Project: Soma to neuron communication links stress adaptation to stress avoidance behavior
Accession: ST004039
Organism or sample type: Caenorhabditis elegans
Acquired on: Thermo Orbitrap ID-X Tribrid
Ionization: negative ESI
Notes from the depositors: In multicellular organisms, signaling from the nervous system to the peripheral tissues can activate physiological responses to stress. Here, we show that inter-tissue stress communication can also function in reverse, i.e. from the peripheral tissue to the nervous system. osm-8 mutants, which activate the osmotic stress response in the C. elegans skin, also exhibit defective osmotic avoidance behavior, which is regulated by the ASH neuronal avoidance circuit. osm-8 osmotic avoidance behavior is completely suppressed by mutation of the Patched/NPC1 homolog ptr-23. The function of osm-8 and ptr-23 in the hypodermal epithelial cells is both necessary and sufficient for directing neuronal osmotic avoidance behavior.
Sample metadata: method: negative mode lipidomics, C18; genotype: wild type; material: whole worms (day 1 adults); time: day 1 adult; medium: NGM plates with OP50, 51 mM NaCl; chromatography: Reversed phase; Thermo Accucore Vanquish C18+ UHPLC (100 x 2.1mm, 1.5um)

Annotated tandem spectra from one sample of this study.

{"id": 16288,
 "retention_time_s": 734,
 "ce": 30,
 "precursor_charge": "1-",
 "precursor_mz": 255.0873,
 "peaks": [[87.0084, 1.000, "C3H3O3-"], [149.0966, 0.567, "C10H13O-"], [212.9993, 0.589]]}
Annotation: The ion is C12H15O6-.

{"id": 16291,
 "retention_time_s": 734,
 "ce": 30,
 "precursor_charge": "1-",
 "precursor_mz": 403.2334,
 "peaks": [[57.0345, 0.239, "C3H5O-"], [59.0138, 1.000, "C2H3O2-"], [97.0660, 0.376, "C6H9O-"], [99.0456, 0.211, "C5H7O2-"], [113.0608, 0.167, "C6H9O2-"], [284.3071, 0.150]]}
Annotation: The ion is C20H35O8-.

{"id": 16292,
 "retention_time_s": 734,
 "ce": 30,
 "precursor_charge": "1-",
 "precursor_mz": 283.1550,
 "peaks": [[57.0344, 0.831, "C3H5O-"], [83.0501, 1.000, "C5H7O-"], [160.8246, 0.677], [239.1653, 0.998, "C14H23O3- (loss of CO2)"], [283.1565, 0.913, "C15H23O5- (precursor)"]]}
Annotation: The ion is C15H23O5-.
Possible structures for C15H24O5 [M-H]- (probability): Harzianol acid, CC(=CC(=O)O)CC(C)CC(C)C(O)C1CCC(=O)O1, p=9%; CC(=O)CCC1C(C)CCC(C(C)C(=O)O)C1(O)C=O, p=6%; not listed, p=85%

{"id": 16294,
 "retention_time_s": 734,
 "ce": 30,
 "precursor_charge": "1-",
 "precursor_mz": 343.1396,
 "peaks": [[59.0139, 1.000, "C2H3O2-"], [87.0091, 0.269, "C3H3O3-"], [139.0762, 0.271, "C8H11O2-"]]}
Annotation: The ion is C16H23O8-.

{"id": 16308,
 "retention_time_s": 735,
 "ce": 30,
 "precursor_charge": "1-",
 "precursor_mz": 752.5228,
 "peaks": [[140.0114, 0.040], [196.0376, 0.037], [259.2430, 0.025], [269.2486, 0.454, "C17H33O2-"], [277.2165, 0.047, "C18H29O2-"], [303.2330, 1.000, "C20H31O2-"], [304.2360, 0.052], [466.2931, 0.059, "C22H45NO7P-"], [752.5237, 0.095, "C42H75NO8P- (precursor)"]]}
Annotation: [M-H]- of PE 17:0_20:4, C42H76NO8P (rule-based lipid annotation).

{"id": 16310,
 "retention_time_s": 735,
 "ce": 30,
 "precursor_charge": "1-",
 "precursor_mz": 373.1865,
 "peaks": [[59.0138, 1.000, "C2H3O2-"], [87.0089, 0.295, "C3H3O3-"], [95.0499, 0.171, "C6H7O-"], [113.0607, 0.155, "C6H9O2-"], [352.2881, 0.130]]}
Annotation: The ion is C18H29O8-.

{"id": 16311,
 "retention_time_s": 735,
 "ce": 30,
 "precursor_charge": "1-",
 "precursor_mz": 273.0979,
 "peaks": [[57.0347, 0.324, "C3H5O-"], [59.0138, 0.949, "C2H3O2-"], [87.0089, 0.639, "C3H3O3-"], [104.0815, 0.208], [210.8988, 0.212], [213.0776, 1.000, "C10H13O5- (loss of C2H4O2)"], [273.0991, 0.416, "C12H17O7- (precursor)"]]}
Annotation: The ion is C12H17O7-.

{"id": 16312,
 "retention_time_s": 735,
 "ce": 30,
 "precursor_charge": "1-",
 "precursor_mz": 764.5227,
 "peaks": [[122.0779, 0.126], [204.0800, 0.124, "C8H15NO3P-"], [257.2300, 0.227], [281.2503, 0.240], [283.2645, 0.614, "C18H35O2-"], [289.2176, 0.281, "C19H29O2-"], [297.2796, 0.127, "C19H37O2-"], [301.2173, 1.000, "C20H29O2-"], [303.2325, 0.529, "C20H31O2-"], [764.5182, 0.188, "C43H75NO8P- (precursor)"]]}
Annotation: C43H75NO8P-; most likely C43H76NO8P as [M-H]-. No structure assigned.

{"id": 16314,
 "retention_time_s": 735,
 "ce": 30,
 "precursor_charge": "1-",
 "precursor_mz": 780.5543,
 "peaks": [[108.9472, 0.088], [161.8111, 0.075], [176.1902, 0.072], [224.0696, 0.093, "C7H15NO5P-"], [267.2314, 0.094], [269.2477, 0.459, "C17H33O2-"], [277.2169, 1.000, "C18H29O2-"], [295.2643, 0.468, "C19H35O2-"], [303.2330, 0.868, "C20H31O2-"], [304.2374, 0.160], [419.2329, 0.089], [554.3488, 0.094], [684.9424, 0.079], [780.5623, 0.142, "C44H79NO8P- (precursor)"]]}
Annotation: C44H79NO8P-; most likely C44H80NO8P as [M-H]-. No structure assigned.

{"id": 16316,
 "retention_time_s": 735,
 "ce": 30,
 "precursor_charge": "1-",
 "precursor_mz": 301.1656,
 "peaks": [[59.0137, 1.000, "C2H3O2-"], [87.0092, 0.168, "C3H3O3-"], [87.0450, 0.149, "C4H7O2-"], [208.9133, 0.167], [223.0268, 0.193], [301.1675, 0.257, "C15H25O6- (precursor)"]]}
Annotation: The ion is C15H25O6-.

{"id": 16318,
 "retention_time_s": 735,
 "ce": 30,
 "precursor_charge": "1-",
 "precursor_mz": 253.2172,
 "peaks": [[209.1542, 0.709, "C13H21O2- (loss of C3H8)"], [211.1793, 0.090], [241.8864, 0.099], [253.2170, 1.000, "C16H29O2- (precursor)"]]}
Annotation: The ion is C16H29O2-. Possibly formed in the source.

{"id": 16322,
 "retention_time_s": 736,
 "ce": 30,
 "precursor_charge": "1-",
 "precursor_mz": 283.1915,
 "peaks": [[57.0345, 0.293, "C3H5O-"], [59.0137, 0.289, "C2H3O2-"], [99.0453, 0.490, "C5H7O2-"], [134.0438, 0.279], [272.0898, 0.285], [283.1945, 1.000, "C16H27O4- (precursor)"]]}
Annotation: The ion is C16H27O4-.

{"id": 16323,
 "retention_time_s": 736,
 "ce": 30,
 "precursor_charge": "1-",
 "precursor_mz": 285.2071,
 "peaks": [[59.0139, 0.761, "C2H3O2-"], [87.0085, 0.336, "C3H3O3-"], [134.8652, 0.186], [145.1828, 0.166], [272.0603, 0.187], [285.2061, 1.000, "C16H29O4- (precursor)"]]}
Annotation: The ion is C16H29O4-.

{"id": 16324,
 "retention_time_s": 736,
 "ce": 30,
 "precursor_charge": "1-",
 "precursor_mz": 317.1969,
 "peaks": [[57.0345, 0.266, "C3H5O-"], [59.0139, 1.000, "C2H3O2-"], [87.0090, 0.371, "C3H3O3-"], [99.0454, 0.628, "C5H7O2-"], [179.7926, 0.165], [317.1983, 0.346, "C16H29O6- (precursor)"]]}
Annotation: The ion is C16H29O6-.

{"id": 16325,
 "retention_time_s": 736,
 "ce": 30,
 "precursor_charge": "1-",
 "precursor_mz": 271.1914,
 "peaks": [[59.0138, 0.558, "C2H3O2-"], [87.0084, 0.345, "C3H3O3-"], [97.0659, 0.302, "C6H9O-"], [113.0611, 0.226, "C6H9O2-"], [157.2001, 0.221], [183.1032, 0.394, "C10H15O3- (loss of C5H12O)"], [198.0930, 0.232], [216.0395, 0.253], [271.1922, 1.000, "C15H27O4- (precursor)"]]}
Annotation: The ion is C15H27O4-.

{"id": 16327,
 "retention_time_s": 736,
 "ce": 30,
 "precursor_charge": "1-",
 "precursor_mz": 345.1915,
 "peaks": [[57.0346, 0.186, "C3H5O-"], [59.0138, 1.000, "C2H3O2-"], [87.0084, 0.189, "C3H3O3-"], [95.8959, 0.119], [113.0613, 0.185, "C6H9O2-"], [231.1847, 0.163]]}
Annotation: The ion is C17H29O7-.

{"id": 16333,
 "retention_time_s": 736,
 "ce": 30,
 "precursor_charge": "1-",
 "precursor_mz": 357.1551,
 "peaks": [[59.0137, 1.000, "C2H3O2-"], [83.8946, 0.192], [87.0089, 0.441, "C3H3O3-"], [127.0390, 0.199], [142.9632, 0.197], [143.0715, 0.422, "C7H11O3-"]]}
Annotation: The ion is C17H25O8-.

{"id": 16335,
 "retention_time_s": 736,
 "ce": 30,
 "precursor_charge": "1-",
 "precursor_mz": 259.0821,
 "peaks": [[57.0346, 0.308, "C3H5O-"], [59.0137, 0.776, "C2H3O2-"], [73.0297, 0.188, "C3H5O2-"], [87.0086, 1.000, "C3H3O3-"], [99.0452, 0.176, "C5H7O2-"], [113.0606, 0.169, "C6H9O2-"], [127.0764, 0.170, "C7H11O2-"], [253.2659, 0.160], [259.0844, 0.340, "C11H15O7- (precursor)"]]}
Annotation: The ion is C11H15O7-.

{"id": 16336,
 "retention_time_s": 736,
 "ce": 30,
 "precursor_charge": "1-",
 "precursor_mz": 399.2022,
 "peaks": [[51.0300, 0.264], [59.0139, 1.000, "C2H3O2-"], [87.0088, 0.294, "C3H3O3-"], [128.0371, 0.281], [294.9979, 0.287]]}
Annotation: The ion is C20H31O8-.

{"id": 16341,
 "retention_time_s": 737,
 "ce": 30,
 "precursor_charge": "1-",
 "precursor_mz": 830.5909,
 "peaks": [[168.0430, 0.039], [224.0691, 0.025], [267.2330, 0.721, "C17H31O2-"], [268.2365, 0.041], [269.2488, 0.028], [279.2329, 0.069, "C18H31O2-"], [281.2487, 1.000, "C18H33O2-"], [282.2520, 0.054], [492.3098, 0.045, "C24H47NO7P-"], [506.3260, 0.028], [756.5549, 0.328, "C42H79NO8P- (loss of C3H6O2)"], [757.5579, 0.053]]}
Annotation: Level 3: PC 17:1_18:1 | C43H82NO8P | [M+CH3COO]-. Chain lengths come from the fragments; sn-positions and double-bond positions are open.

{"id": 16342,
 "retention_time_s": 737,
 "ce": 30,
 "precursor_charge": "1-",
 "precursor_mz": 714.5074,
 "peaks": [[140.0116, 0.027], [251.2016, 0.076, "C16H27O2-"], [267.2330, 1.000, "C17H31O2-"], [268.2366, 0.060], [279.2334, 0.021], [283.2644, 0.026], [464.2794, 0.036], [714.5082, 0.085, "C39H73NO8P- (precursor)"]]}
Annotation: Level 3: PE 17:1_17:1 | C39H74NO8P | [M-H]-.

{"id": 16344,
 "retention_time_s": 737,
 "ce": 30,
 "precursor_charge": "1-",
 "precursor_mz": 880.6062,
 "peaks": [[168.0432, 0.046, "C4H11NO4P-"], [224.0702, 0.023], [259.2432, 0.036], [289.2174, 0.026], [295.2643, 0.402, "C19H35O2-"], [295.3069, 0.023], [296.2690, 0.032], [303.2332, 1.000, "C20H31O2-"], [304.2368, 0.070], [520.3401, 0.045, "C26H51NO7P-"], [806.5698, 0.206, "C46H81NO8P- (loss of C3H6O2)"], [807.5782, 0.034]]}
Annotation: PC 19:1_20:4, C47H84NO8P, [M+CH3COO]-; phosphatidylcholine by its class-specific fragments.

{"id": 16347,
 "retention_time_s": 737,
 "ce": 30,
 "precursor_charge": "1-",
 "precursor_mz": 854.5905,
 "peaks": [[269.2503, 0.604], [277.2189, 0.234], [283.2650, 0.124, "C18H35O2-"], [289.2182, 0.236, "C19H29O2-"], [303.2334, 1.000, "C20H31O2-"], [304.2358, 0.109], [780.5580, 0.480]]}
Annotation: phosphatidylcholine; PC 18:0_19:4; C45H82NO8P; [M+CH3COO]-.

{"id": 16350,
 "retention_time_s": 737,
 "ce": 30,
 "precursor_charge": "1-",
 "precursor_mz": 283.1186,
 "peaks": [[59.0138, 0.701, "C2H3O2-"], [83.0499, 1.000, "C5H7O-"], [99.0445, 0.501, "C5H7O2-"], [239.1630, 0.723], [240.8203, 0.504], [265.1807, 0.531]]}
Annotation: The ion is C14H19O6-.

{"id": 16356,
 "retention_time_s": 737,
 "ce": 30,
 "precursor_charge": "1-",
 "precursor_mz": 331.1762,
 "peaks": [[57.0346, 0.089, "C3H5O-"], [59.0138, 1.000, "C2H3O2-"], [87.0090, 0.130, "C3H3O3-"], [271.1189, 0.180, "C13H19O6- (loss of C3H8O)"], [297.3183, 0.086], [331.1755, 0.258, "C16H27O7- (precursor)"]]}
Annotation: The ion is C16H27O7-.

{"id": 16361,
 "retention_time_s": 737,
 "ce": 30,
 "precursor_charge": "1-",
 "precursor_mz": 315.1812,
 "peaks": [[59.0138, 1.000, "C2H3O2-"], [87.0087, 0.225, "C3H3O3-"], [97.0661, 0.109, "C6H9O-"], [139.0780, 0.102], [194.8896, 0.101], [315.1817, 0.233, "C16H27O6- (precursor)"]]}
Annotation: The ion is C16H27O6-.

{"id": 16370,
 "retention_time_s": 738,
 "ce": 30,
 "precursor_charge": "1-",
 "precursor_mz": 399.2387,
 "peaks": [[50.0033, 0.250], [59.0139, 1.000, "C2H3O2-"], [87.0092, 0.300, "C3H3O3-"], [158.9490, 0.237]]}
Annotation: The ion is C21H35O7-.

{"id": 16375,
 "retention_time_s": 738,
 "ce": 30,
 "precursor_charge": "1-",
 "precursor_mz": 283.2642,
 "peaks": [[83.0501, 0.010, "C5H7O-"], [239.1660, 0.005], [239.2019, 0.006, "C15H27O2- (loss of C3H8)"], [283.2642, 1.000, "C18H35O2- (precursor)"]]}
Annotation: The ion is C18H35O2-. Possibly formed in the source.

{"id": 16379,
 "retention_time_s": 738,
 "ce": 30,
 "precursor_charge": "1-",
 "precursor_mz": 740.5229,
 "peaks": [[140.0117, 0.040, "C2H7NO4P-"], [255.2330, 0.042, "C16H31O2-"], [279.1930, 0.029], [279.2330, 1.000, "C18H31O2-"], [280.2376, 0.064], [281.2485, 0.490, "C18H33O2-"], [281.2852, 0.029], [282.2521, 0.028], [291.2350, 0.027], [305.2484, 0.172, "C20H33O2-"], [307.2650, 0.023], [478.2923, 0.025], [740.5223, 0.103, "C41H75NO8P- (precursor)"]]}
Annotation: Head-group and chain ions give phosphatidylethanolamine: PE 18:1_18:2, C41H76NO8P, [M-H]-.

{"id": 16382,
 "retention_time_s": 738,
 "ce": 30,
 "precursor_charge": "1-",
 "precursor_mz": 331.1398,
 "peaks": [[59.0138, 1.000, "C2H3O2-"], [83.9359, 0.086], [113.0616, 0.090, "C6H9O2-"], [265.9186, 0.078], [271.1190, 0.136, "C13H19O6- (loss of C2H4O2)"]]}
Annotation: The ion is C15H23O8-.

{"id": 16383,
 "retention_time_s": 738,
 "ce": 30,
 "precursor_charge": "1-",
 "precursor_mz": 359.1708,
 "peaks": [[59.0138, 1.000, "C2H3O2-"], [87.0088, 0.116, "C3H3O3-"], [110.8583, 0.095]]}
Annotation: The ion is C17H27O8-.

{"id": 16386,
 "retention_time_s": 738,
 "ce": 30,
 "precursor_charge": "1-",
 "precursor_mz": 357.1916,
 "peaks": [[59.0140, 1.000, "C2H3O2-"], [87.0090, 0.456, "C3H3O3-"], [138.1176, 0.291], [249.9977, 0.263]]}
Annotation: The ion is C18H29O7-.

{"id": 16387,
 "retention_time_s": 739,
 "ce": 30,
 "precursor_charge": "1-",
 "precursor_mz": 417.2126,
 "peaks": [[59.0139, 1.000, "C2H3O2-"], [87.0094, 0.139, "C3H3O3-"], [99.0452, 0.169, "C5H7O2-"], [357.6698, 0.191]]}
Annotation: The ion is C20H33O9-.
